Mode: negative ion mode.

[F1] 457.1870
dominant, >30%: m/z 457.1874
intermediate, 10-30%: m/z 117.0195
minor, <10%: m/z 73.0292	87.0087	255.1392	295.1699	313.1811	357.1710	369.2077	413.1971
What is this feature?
Ion formula C25H29O8-; adduct and structure open. (p = 0.98).
Peak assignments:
73.0292 C3H5O2-
87.0087 C3H3O3-
117.0195 C4H5O4-
255.1392 C17H19O2-
295.1699 C20H23O2-
313.1811 C20H25O3-
357.1710 C21H25O5-
369.2077 C23H29O4- (C2O4 lost)
413.1971 C24H29O6- (CO2 lost)
457.1874 C25H29O8- precursor

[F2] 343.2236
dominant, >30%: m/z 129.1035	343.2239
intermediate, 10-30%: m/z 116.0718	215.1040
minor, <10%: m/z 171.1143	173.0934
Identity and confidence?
C17H31N2O5-; most likely C17H32N2O5 as [M-H]-. No structure assigned. (p = 0.99).
Structure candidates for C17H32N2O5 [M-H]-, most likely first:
CCCCCCCC(O)CC(=O)NCC(=O)NC(C(=O)O)C(C)C (in silico): 0.22
something else: 0.78
Peak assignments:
116.0718 C5H10NO2-
129.1035 C6H13N2O-
171.1143 C8H15N2O2-
173.0934 C7H13N2O3-
215.1040 C9H15N2O4-
343.2239 C17H31N2O5- precursor

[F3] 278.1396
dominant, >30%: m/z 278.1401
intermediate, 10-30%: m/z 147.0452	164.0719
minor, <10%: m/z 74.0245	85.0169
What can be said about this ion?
C15H20NO4-; most likely C15H21NO4 as [M-H]-. No structure assigned. (p = 0.99).
Structure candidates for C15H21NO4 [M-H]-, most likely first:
CC(C)(C)OCC(=O)NC(Cc1ccccc1)C(=O)O: 0.15
CC(C)CC(O)C(=O)NC(Cc1ccccc1)C(=O)O: 0.09
2-[(2-butoxyacetyl)amino]-3-phenylpropanoic acid, CCCCOCC(=O)NC(Cc1ccccc1)C(=O)O: 0.04
something else: 0.72
Peak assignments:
74.0245 C2H4NO2-
147.0452 C9H7O2-
164.0719 C9H10NO2-
278.1401 C15H20NO4- precursor

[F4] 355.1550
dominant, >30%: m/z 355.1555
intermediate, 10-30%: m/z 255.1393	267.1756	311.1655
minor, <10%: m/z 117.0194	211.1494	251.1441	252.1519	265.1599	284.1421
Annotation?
Ion formula C21H23O5-; adduct and structure open. (p = 1.00).
Peak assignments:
117.0194 C4H5O4-
211.1494 C16H19-
251.1441 C18H19O-
252.1519 C18H20O-•
255.1393 C17H19O2-
265.1599 C19H21O- (C2H2O4 lost)
267.1756 C19H23O- (C2O4 lost)
284.1421 C18H20O3-•
311.1655 C20H23O3- (CO2 lost)
355.1555 C21H23O5- precursor

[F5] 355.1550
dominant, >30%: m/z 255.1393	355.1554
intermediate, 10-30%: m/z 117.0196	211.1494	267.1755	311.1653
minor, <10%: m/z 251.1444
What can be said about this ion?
Ion formula C21H23O5-; adduct and structure open. (p = 1.00).
Peak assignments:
117.0196 C4H5O4-
211.1494 C16H19-
251.1444 C18H19O-
255.1393 C17H19O2-
267.1755 C19H23O- (C2O4 lost)
311.1653 C20H23O3- (CO2 lost)
355.1554 C21H23O5- precursor

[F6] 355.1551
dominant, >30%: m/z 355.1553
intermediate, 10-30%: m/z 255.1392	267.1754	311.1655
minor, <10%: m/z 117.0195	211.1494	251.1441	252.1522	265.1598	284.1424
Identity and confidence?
Ion formula C21H23O5-; adduct and structure open. (p = 1.00).
Peak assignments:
117.0195 C4H5O4-
211.1494 C16H19-
251.1441 C18H19O-
255.1392 C17H19O2-
265.1598 C19H21O- (C2H2O4 lost)
267.1754 C19H23O- (C2O4 lost)
284.1424 C18H20O3-•
311.1655 C20H23O3- (CO2 lost)
355.1553 C21H23O5- precursor

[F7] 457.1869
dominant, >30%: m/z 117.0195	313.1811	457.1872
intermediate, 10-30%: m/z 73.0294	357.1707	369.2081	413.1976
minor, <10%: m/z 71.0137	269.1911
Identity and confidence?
Ion formula C25H29O8-; adduct and structure open. (p = 0.98).
Peak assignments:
71.0137 C3H3O2-
73.0294 C3H5O2-
117.0195 C4H5O4-
269.1911 C19H25O-
313.1811 C20H25O3-
357.1707 C21H25O5-
369.2081 C23H29O4- (C2O4 lost)
413.1976 C24H29O6- (CO2 lost)
457.1872 C25H29O8- precursor

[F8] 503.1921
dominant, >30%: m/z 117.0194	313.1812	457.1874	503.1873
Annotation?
Ion formula C26H31O10-; adduct and structure open. (p = 1.00).
Peak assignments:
117.0194 C4H5O4-
313.1812 C20H25O3-
457.1874 C25H29O8- (CH2O2 lost)
503.1873 C26H31O10- precursor

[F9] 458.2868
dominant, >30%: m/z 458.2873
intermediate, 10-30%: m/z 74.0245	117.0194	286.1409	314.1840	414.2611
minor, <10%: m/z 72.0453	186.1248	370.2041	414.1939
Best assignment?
C22H40N3O7-; most likely C22H41N3O7 as [M-H]-. No structure assigned. (p = 0.95).
Peak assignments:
72.0453 C3H6NO-
74.0245 C2H4NO2-
117.0194 C4H5O4-
186.1248 C8H16N3O2-
286.1409 C12H20N3O5-
314.1840 C15H26N2O5-•
414.2611 C20H36N3O6- (C2H4O lost)
458.2873 C22H40N3O7- precursor

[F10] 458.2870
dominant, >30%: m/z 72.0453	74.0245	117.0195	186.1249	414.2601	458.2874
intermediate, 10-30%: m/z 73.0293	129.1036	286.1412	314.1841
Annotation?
C22H40N3O7-; most likely C22H41N3O7 as [M-H]-. No structure assigned. (p = 0.93).
Peak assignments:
72.0453 C3H6NO-
73.0293 C3H5O2-
74.0245 C2H4NO2-
117.0195 C4H5O4-
129.1036 C6H13N2O-
186.1249 C8H16N3O2-
286.1412 C12H20N3O5-
314.1841 C15H26N2O5-•
414.2601 C20H36N3O6- (C2H4O lost)
458.2874 C22H40N3O7- precursor

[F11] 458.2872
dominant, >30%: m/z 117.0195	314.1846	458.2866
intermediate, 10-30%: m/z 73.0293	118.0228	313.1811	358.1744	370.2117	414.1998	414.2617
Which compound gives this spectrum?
C22H40N3O7-; most likely C22H41N3O7 as [M-H]-. No structure assigned. (p = 0.94).
Peak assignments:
73.0293 C3H5O2-
117.0195 C4H5O4-
313.1811 C20H25O3-
314.1846 C15H26N2O5-•
358.1744 C16H26N2O7-•
370.2117 C18H30N2O6-•
414.2617 C20H36N3O6- (C2H4O lost)
458.2866 C22H40N3O7- precursor

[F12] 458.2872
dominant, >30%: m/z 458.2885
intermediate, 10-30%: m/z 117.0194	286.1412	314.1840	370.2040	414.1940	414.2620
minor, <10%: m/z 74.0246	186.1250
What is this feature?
C22H40N3O7-; most likely C22H41N3O7 as [M-H]-. No structure assigned. (p = 0.94).
Peak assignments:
74.0246 C2H4NO2-
117.0194 C4H5O4-
186.1250 C8H16N3O2-
286.1412 C12H20N3O5-
314.1840 C15H26N2O5-•
414.2620 C20H36N3O6- (C2H4O lost)
458.2885 C22H40N3O7- precursor

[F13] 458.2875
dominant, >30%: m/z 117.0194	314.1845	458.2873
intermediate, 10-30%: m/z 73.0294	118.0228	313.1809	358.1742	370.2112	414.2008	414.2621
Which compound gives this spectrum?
C22H40N3O7-; most likely C22H41N3O7 as [M-H]-. No structure assigned. (p = 0.93).
Peak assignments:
73.0294 C3H5O2-
117.0194 C4H5O4-
313.1809 C20H25O3-
314.1845 C15H26N2O5-•
358.1742 C16H26N2O7-•
370.2112 C18H30N2O6-•
414.2621 C20H36N3O6- (C2H4O lost)
458.2873 C22H40N3O7- precursor

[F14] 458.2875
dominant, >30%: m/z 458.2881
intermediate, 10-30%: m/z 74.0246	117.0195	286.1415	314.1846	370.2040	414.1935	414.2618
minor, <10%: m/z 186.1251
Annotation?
C22H40N3O7-; most likely C22H41N3O7 as [M-H]-. No structure assigned. (p = 0.94).
Peak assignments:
74.0246 C2H4NO2-
117.0195 C4H5O4-
186.1251 C8H16N3O2-
286.1415 C12H20N3O5-
314.1846 C15H26N2O5-•
414.2618 C20H36N3O6- (C2H4O lost)
458.2881 C22H40N3O7- precursor

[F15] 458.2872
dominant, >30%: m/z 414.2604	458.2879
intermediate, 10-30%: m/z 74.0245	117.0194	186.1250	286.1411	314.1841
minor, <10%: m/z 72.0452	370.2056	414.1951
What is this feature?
C22H40N3O7-; most likely C22H41N3O7 as [M-H]-. No structure assigned. (p = 0.94).
Peak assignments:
72.0452 C3H6NO-
74.0245 C2H4NO2-
117.0194 C4H5O4-
186.1250 C8H16N3O2-
286.1411 C12H20N3O5-
314.1841 C15H26N2O5-•
414.2604 C20H36N3O6- (C2H4O lost)
458.2879 C22H40N3O7- precursor

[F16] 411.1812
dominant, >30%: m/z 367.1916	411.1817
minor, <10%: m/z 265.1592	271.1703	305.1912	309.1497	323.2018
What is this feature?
Ion formula C24H27O6-; adduct and structure open. (p = 1.00).
Peak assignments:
265.1592 C19H21O-
271.1703 C18H23O2-
305.1912 C22H25O-
309.1497 C20H21O3-
323.2018 C22H27O2- (C2O4 lost)
367.1916 C23H27O4- (CO2 lost)
411.1817 C24H27O6- precursor

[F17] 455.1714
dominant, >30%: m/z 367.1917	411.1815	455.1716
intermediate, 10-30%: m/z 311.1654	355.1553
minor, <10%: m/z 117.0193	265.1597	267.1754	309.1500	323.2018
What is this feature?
Ion formula C25H27O8-; adduct and structure open. Class: Furopyrans. (p = 1.00).
Peak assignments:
117.0193 C4H5O4-
265.1597 C19H21O-
267.1754 C19H23O-
309.1500 C20H21O3-
311.1654 C20H23O3-
323.2018 C22H27O2-
355.1553 C21H23O5-
367.1917 C23H27O4- (C2O4 lost)
411.1815 C24H27O6- (CO2 lost)
455.1716 C25H27O8- precursor

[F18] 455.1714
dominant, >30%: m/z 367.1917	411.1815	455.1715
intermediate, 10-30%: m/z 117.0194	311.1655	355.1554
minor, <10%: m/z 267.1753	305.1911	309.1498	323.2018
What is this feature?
Ion formula C25H27O8-; adduct and structure open. Class: Furopyrans. (p = 1.00).
Peak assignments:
117.0194 C4H5O4-
267.1753 C19H23O-
305.1911 C22H25O-
309.1498 C20H21O3-
311.1655 C20H23O3-
323.2018 C22H27O2-
355.1554 C21H23O5-
367.1917 C23H27O4- (C2O4 lost)
411.1815 C24H27O6- (CO2 lost)
455.1715 C25H27O8- precursor

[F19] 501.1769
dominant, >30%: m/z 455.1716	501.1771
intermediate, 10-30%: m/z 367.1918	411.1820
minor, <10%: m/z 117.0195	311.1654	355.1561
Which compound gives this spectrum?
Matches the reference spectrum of Dehydroaustinol. Formula C25H28O8, ion [M+HCOO]-, structure C=C1C2(C=CC(=O)OC2(C)C)CCC2(C)C13OC14C(=O)OC(C)(C(=C)C12C(=O)OC4C)C3O.
Peak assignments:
117.0195 C4H5O4-
311.1654 C20H23O3-
355.1561 C21H23O5-
367.1918 C23H27O4-
411.1820 C24H27O6- (C2H2O4 lost)
455.1716 C25H27O8- (CH2O2 lost)
501.1771 C26H29O10- precursor

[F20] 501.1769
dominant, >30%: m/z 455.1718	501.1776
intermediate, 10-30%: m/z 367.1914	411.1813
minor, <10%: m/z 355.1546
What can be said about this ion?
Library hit: Dehydroaustinol; C25H28O8; [M+HCOO]-; C=C1C2(C=CC(=O)OC2(C)C)CCC2(C)C13OC14C(=O)OC(C)(C(=C)C12C(=O)OC4C)C3O.
Peak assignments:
355.1546 C21H23O5-
367.1914 C23H27O4-
411.1813 C24H27O6- (C2H2O4 lost)
455.1718 C25H27O8- (CH2O2 lost)
501.1776 C26H29O10- precursor

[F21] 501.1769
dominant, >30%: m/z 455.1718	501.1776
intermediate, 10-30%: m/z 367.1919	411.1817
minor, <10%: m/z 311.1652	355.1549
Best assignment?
Formula C25H28O8, ion [M+HCOO]-. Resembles Dehydroaustinol (C=C1C2(C=CC(=O)OC2(C)C)CCC2(C)C13OC14C(=O)OC(C)(C(=C)C12C(=O)OC4C)C3O) but not peak for peak; possibly an isomer.
Peak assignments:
311.1652 C20H23O3-
355.1549 C21H23O5-
367.1919 C23H27O4-
411.1817 C24H27O6- (C2H2O4 lost)
455.1718 C25H27O8- (CH2O2 lost)
501.1776 C26H29O10- precursor

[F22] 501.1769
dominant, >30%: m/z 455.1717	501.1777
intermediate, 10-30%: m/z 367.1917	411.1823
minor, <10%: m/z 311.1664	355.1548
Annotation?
[M+HCOO]-, C25H28O8, C=C1C2(C=CC(=O)OC2(C)C)CCC2(C)C13OC14C(=O)OC(C)(C(=C)C12C(=O)OC4C)C3O, Dehydroaustinol [level 2] Isomers are not excluded.
Peak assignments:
311.1664 C20H23O3-
355.1548 C21H23O5-
367.1917 C23H27O4-
411.1823 C24H27O6- (C2H2O4 lost)
455.1717 C25H27O8- (CH2O2 lost)
501.1777 C26H29O10- precursor

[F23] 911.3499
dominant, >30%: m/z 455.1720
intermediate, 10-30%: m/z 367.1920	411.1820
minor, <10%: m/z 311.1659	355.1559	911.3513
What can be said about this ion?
Ion formula C50H55O16-; adduct and structure open. (p = 0.93).
Peak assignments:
311.1659 C20H23O3-
355.1559 C21H23O5-
367.1920 C23H27O4-
411.1820 C24H27O6-
455.1720 C25H27O8-
911.3513 C50H55O16- precursor

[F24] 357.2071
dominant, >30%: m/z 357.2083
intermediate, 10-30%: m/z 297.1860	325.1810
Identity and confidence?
Ion formula C22H29O4-; adduct and structure open. (p = 1.00).
Peak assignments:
297.1860 C20H25O2- (C2H4O2 lost)
325.1810 C21H25O3- (CH4O lost)
357.2083 C22H29O4- precursor

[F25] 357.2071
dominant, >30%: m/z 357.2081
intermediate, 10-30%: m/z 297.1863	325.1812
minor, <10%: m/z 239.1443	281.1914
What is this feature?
Ion formula C22H29O4-; adduct and structure open. (p = 1.00).
Peak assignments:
239.1443 C17H19O-
281.1914 C20H25O- (C2H4O3 lost)
297.1863 C20H25O2- (C2H4O2 lost)
325.1812 C21H25O3- (CH4O lost)
357.2081 C22H29O4- precursor

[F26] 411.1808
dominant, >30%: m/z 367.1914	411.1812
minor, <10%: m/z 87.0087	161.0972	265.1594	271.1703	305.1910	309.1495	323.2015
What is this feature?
Ion formula C24H27O6-; adduct and structure open. (p = 1.00).
Peak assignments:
87.0087 C3H3O3-
161.0972 C11H13O-
265.1594 C19H21O-
271.1703 C18H23O2-
305.1910 C22H25O-
309.1495 C20H21O3-
323.2015 C22H27O2- (C2O4 lost)
367.1914 C23H27O4- (CO2 lost)
411.1812 C24H27O6- precursor

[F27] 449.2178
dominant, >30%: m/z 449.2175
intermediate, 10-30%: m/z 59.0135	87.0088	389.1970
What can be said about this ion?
Ion formula C24H33O8-; adduct and structure open. (p = 1.00).
Peak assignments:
59.0135 C2H3O2-
87.0088 C3H3O3-
389.1970 C22H29O6- (C2H4O2 lost)
449.2175 C24H33O8- precursor

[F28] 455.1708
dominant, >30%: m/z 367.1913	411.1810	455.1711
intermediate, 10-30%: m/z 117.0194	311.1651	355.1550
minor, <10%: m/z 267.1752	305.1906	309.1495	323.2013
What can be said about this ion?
Ion formula C25H27O8-; adduct and structure open. (p = 1.00).
Peak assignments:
117.0194 C4H5O4-
267.1752 C19H23O-
305.1906 C22H25O-
309.1495 C20H21O3-
311.1651 C20H23O3-
323.2013 C22H27O2-
355.1550 C21H23O5-
367.1913 C23H27O4- (C2O4 lost)
411.1810 C24H27O6- (CO2 lost)
455.1711 C25H27O8- precursor

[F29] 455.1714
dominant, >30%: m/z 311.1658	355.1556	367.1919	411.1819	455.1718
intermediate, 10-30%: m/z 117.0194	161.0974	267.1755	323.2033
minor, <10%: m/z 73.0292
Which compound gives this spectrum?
Ion formula C25H27O8-; adduct and structure open. (p = 1.00).
Peak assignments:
73.0292 C3H5O2-
117.0194 C4H5O4-
161.0974 C11H13O-
267.1755 C19H23O-
311.1658 C20H23O3-
355.1556 C21H23O5-
367.1919 C23H27O4- (C2O4 lost)
411.1819 C24H27O6- (CO2 lost)
455.1718 C25H27O8- precursor

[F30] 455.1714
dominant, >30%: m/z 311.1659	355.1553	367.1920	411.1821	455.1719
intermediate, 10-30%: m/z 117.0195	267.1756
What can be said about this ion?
Ion formula C25H27O8-; adduct and structure open. (p = 1.00).
Peak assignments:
117.0195 C4H5O4-
267.1756 C19H23O-
311.1659 C20H23O3-
355.1553 C21H23O5-
367.1920 C23H27O4- (C2O4 lost)
411.1821 C24H27O6- (CO2 lost)
455.1719 C25H27O8- precursor

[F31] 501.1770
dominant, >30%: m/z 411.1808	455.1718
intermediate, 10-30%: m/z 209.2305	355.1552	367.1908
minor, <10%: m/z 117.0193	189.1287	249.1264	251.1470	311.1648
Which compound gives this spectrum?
Tentative: Dehydroaustinol (C25H28O8, [M+HCOO]-), C=C1C2(C=CC(=O)OC2(C)C)CCC2(C)C13OC14C(=O)OC(C)(C(=C)C12C(=O)OC4C)C3O, or a close isomer.
Peak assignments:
117.0193 C4H5O4-
311.1648 C20H23O3-
355.1552 C21H23O5-
367.1908 C23H27O4-
411.1808 C24H27O6- (C2H2O4 lost)
455.1718 C25H27O8- (CH2O2 lost)

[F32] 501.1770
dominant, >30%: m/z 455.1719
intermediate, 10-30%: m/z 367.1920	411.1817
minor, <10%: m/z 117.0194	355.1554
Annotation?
Level 2: Dehydroaustinol | C25H28O8 | [M+HCOO]- | C=C1C2(C=CC(=O)OC2(C)C)CCC2(C)C13OC14C(=O)OC(C)(C(=C)C12C(=O)OC4C)C3O Stereochemistry is not determined.
Peak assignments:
117.0194 C4H5O4-
355.1554 C21H23O5-
367.1920 C23H27O4-
411.1817 C24H27O6- (C2H2O4 lost)
455.1719 C25H27O8- (CH2O2 lost)

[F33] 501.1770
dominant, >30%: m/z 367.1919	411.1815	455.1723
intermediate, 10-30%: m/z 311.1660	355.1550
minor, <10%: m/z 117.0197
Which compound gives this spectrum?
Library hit: Dehydroaustinol; C25H28O8; [M+HCOO]-; C=C1C2(C=CC(=O)OC2(C)C)CCC2(C)C13OC14C(=O)OC(C)(C(=C)C12C(=O)OC4C)C3O.
Peak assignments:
117.0197 C4H5O4-
311.1660 C20H23O3-
355.1550 C21H23O5-
367.1919 C23H27O4-
411.1815 C24H27O6- (C2H2O4 lost)
455.1723 C25H27O8- (CH2O2 lost)

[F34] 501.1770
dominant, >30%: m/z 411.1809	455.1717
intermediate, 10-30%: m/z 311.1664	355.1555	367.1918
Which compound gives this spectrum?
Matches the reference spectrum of Dehydroaustinol. Formula C25H28O8, ion [M+HCOO]-, structure C123OC45C(=O)OC(C)(C(=C)C4(C(=O)OC5C)C1(C)CCC1(C=CC(=O)OC1(C)C)C2=C)C3O. No standard was run, so an isomer is possible.
Peak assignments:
311.1664 C20H23O3-
355.1555 C21H23O5-
367.1918 C23H27O4-
411.1809 C24H27O6- (C2H2O4 lost)
455.1717 C25H27O8- (CH2O2 lost)

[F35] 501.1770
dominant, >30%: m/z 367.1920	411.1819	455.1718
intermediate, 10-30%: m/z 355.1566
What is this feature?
Ion formula C26H29O10-; adduct and structure open. (p = 1.00).
Peak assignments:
367.1920 C23H27O4-
411.1819 C24H27O6- (C2H2O4 lost)
455.1718 C25H27O8- (CH2O2 lost)

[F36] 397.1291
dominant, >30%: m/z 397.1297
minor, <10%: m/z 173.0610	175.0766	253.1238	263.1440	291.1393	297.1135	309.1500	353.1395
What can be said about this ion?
Ion formula C22H21O7-; adduct and structure open. (p = 0.98).
Peak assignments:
173.0610 C11H9O2-
175.0766 C11H11O2-
253.1238 C17H17O2-
263.1440 C19H19O-
291.1393 C20H19O2-
297.1135 C18H17O4-
309.1500 C20H21O3- (C2O4 lost)
353.1395 C21H21O5- (CO2 lost)
397.1297 C22H21O7- precursor

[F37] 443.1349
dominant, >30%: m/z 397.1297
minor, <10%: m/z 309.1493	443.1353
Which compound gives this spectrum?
Ion formula C23H23O9-; adduct and structure open. (p = 1.00).
Peak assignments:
309.1493 C20H21O3-
397.1297 C22H21O7- (CH2O2 lost)
443.1353 C23H23O9- precursor

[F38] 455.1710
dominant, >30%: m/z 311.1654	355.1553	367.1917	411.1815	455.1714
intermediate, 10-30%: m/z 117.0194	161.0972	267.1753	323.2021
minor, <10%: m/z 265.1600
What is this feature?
Ion formula C25H27O8-; adduct and structure open. Class: Furopyrans. (p = 1.00).
Peak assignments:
117.0194 C4H5O4-
161.0972 C11H13O-
265.1600 C19H21O-
267.1753 C19H23O-
311.1654 C20H23O3-
323.2021 C22H27O2-
355.1553 C21H23O5-
367.1917 C23H27O4- (C2O4 lost)
411.1815 C24H27O6- (CO2 lost)
455.1714 C25H27O8- precursor
